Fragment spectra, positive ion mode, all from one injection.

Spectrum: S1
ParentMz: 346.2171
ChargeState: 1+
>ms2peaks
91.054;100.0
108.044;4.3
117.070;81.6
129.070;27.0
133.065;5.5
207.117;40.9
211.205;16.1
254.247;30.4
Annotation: Best ion formula, uncertain: C24H28NO+. Retention time: 14.2 min.

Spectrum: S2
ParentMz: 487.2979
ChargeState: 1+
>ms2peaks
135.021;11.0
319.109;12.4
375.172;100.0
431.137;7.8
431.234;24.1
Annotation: Ion C29H44O4P+, likely [M+H]+ of C29H43O4P; structure open. Likely class: Organic phosphoric acids and derivatives. Retention time: 14.4 min.
Ranked candidates for C29H43O4P [M+H]+: CC(C)(C)c1cc2c(c(C(C)(C)C)c1)OP(=O)(O)Oc1c(cc(C(C)(C)C)cc1C(C)(C)C)C2: 46%; CC(C)(C)c1ccc2c(C(C)(C)C)c1Cc1c(C(C)(C)C)ccc(c1C(C)(C)C)OP(=O)(O)O2: 4%; COP1(=O)Oc2c(cc(C(C)(C)C)cc2C(C)(C)C)-c2cc(C(C)(C)C)cc(C(C)(C)C)c2O1: 4%; CC(C)(C)c1cc2c(c(C(C)(C)C)c1)Cc1c(cc(C(C)(C)C)cc1C(C)(C)C)OP(=O)(O)O2: 4%; not listed: 42%

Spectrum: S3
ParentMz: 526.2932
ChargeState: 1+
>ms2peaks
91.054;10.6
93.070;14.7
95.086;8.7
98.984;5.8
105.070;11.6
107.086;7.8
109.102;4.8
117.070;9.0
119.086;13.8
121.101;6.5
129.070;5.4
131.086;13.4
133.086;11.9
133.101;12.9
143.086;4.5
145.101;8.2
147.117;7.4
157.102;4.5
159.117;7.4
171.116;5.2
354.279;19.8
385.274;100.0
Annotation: Lipid: LPE 22:6 (C27H44NO7P, [M+H]+). Retention time: 14.7 min.

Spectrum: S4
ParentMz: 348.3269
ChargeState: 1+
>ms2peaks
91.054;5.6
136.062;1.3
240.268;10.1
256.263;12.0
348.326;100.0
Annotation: Composition C23H42NO+; not identified further. Likely class: Benzene and substituted derivatives. Retention time: 15.1 min.

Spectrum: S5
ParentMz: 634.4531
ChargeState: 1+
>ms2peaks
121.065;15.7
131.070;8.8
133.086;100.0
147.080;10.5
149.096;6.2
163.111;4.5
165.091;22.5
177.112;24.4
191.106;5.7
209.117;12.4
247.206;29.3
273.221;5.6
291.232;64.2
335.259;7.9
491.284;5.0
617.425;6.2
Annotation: Nonoxynol-9, CCCCCCCCCc1ccc(OCCOCCOCCOCCOCCOCCOCCOCCOCCO)cc1 or a close isomer (C33H60O10, [M+NH4]+). Likely class: Phenol ethers. Retention time: 15.2 min.
Ranked candidates for C33H60O10 [M+NH4]+: Nonoxynol-9, CCCCCCCCCc1ccc(OCCOCCOCCOCCOCCOCCOCCOCCOCCO)cc1: 33%; CCC(C)CC(C)(CC)c1ccc(OCCOCCOCCOCCOCCOCCOCCOCCOCCO)cc1: 6%; CCC(C)CCC(CC)c1ccc(OCCOCCOCCOCCOCCOCCOCCOCCOCCO)cc1: 5%; CCCCCCC(C)(C)c1ccc(OCCOCCOCCOCCOCCOCCOCCOCCOCCO)cc1: 4%; not listed: 52%

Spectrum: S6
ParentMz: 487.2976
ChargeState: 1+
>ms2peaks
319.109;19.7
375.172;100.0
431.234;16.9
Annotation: Ion C29H44O4P+, likely [M+H]+ of C29H43O4P; structure open. Likely class: Organic phosphoric acids and derivatives. Retention time: 15.6 min.
Ranked candidates for C29H43O4P [M+H]+: CC(C)(C)c1cc2c(c(C(C)(C)C)c1)OP(=O)(O)Oc1c(cc(C(C)(C)C)cc1C(C)(C)C)C2: 48%; CC(C)(C)c1ccc2c(C(C)(C)C)c1Cc1c(C(C)(C)C)ccc(c1C(C)(C)C)OP(=O)(O)O2: 4%; COP1(=O)Oc2c(cc(C(C)(C)C)cc2C(C)(C)C)-c2cc(C(C)(C)C)cc(C(C)(C)C)c2O1: 4%; CC(C)(C)c1cc2c(c(C(C)(C)C)c1)Cc1c(cc(C(C)(C)C)cc1C(C)(C)C)OP(=O)(O)O2: 4%; not listed: 40%

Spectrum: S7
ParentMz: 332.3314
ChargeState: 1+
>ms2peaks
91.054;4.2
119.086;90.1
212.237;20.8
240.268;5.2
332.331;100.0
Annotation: Composition C23H42N+; not identified further. Likely class: Benzene and substituted derivatives. Retention time: 16.7 min.

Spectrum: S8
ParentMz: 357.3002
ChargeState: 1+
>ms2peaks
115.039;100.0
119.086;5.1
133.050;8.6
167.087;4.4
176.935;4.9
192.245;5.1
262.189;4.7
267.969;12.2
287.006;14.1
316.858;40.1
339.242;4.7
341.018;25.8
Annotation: Ion C21H41O4+, likely [M+H]+ of C21H40O4; structure open. Likely class: Fatty Acyls. Retention time: 17.7 min.

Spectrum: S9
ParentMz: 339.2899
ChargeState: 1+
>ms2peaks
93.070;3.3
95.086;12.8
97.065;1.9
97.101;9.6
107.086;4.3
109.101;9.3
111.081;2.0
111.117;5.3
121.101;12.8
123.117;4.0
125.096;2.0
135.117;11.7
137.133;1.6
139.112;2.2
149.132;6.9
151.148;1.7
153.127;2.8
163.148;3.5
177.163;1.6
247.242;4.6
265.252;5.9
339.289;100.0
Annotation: Peaks explained: 149.132 C11H17+, 135.117 C10H15+, 121.101 C9H13+, 109.101 C8H13+, 97.101 C7H13+, 95.086 C7H11+. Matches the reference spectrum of MG 18:1: C21H40O4, ion [M+H-H2O]+. Class: monoacylglycerol. Retention time: 18.1 min.

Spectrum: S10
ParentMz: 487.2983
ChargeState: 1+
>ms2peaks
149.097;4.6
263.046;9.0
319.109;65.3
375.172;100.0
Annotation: Ion C29H44O4P+, likely [M+H]+ of C29H43O4P; structure open. Likely class: Organic phosphoric acids and derivatives. Retention time: 18.6 min.
Ranked candidates for C29H43O4P [M+H]+: CC(C)(C)c1cc2c(c(C(C)(C)C)c1)OP(=O)(O)Oc1c(cc(C(C)(C)C)cc1C(C)(C)C)C2: 32%; CC(C)(C)c1ccc2c(C(C)(C)C)c1Cc1c(C(C)(C)C)ccc(c1C(C)(C)C)OP(=O)(O)O2: 4%; COP1(=O)Oc2c(cc(C(C)(C)C)cc2C(C)(C)C)-c2cc(C(C)(C)C)cc(C(C)(C)C)c2O1: 4%; CC(C)(C)c1cc2c(c(C(C)(C)C)c1)Cc1c(cc(C(C)(C)C)cc1C(C)(C)C)OP(=O)(O)O2: 4%; not listed: 56%

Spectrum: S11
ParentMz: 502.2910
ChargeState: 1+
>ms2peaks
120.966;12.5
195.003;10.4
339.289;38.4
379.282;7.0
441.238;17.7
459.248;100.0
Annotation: Lipid LPE 18:1 (C23H46NO7P, [M+Na]+), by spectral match. Class: lysophosphatidylethanolamine. Retention time: 18.9 min.

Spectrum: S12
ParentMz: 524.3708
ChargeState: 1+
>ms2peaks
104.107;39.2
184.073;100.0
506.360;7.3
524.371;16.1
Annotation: [M+H]+ of LPC 18:0, C26H54NO7P (rule-based lipid annotation). Retention time: 22.1 min.

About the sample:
Organism: Homo sapiens
MS platform: LTQ Orbitrap Velos
Study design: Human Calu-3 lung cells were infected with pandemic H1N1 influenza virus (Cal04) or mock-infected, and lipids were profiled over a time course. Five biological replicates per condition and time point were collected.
Run details: time: 12 h; treatment: mock infection; extract: MPLEx chloroform/methanol, organic phase (lipids); method: lipidomics LC-MS/MS, positive mode, C18 column, LTQ Orbitrap Velos; strain: Calu-3; material: cultured lung cells, lipid extract
Data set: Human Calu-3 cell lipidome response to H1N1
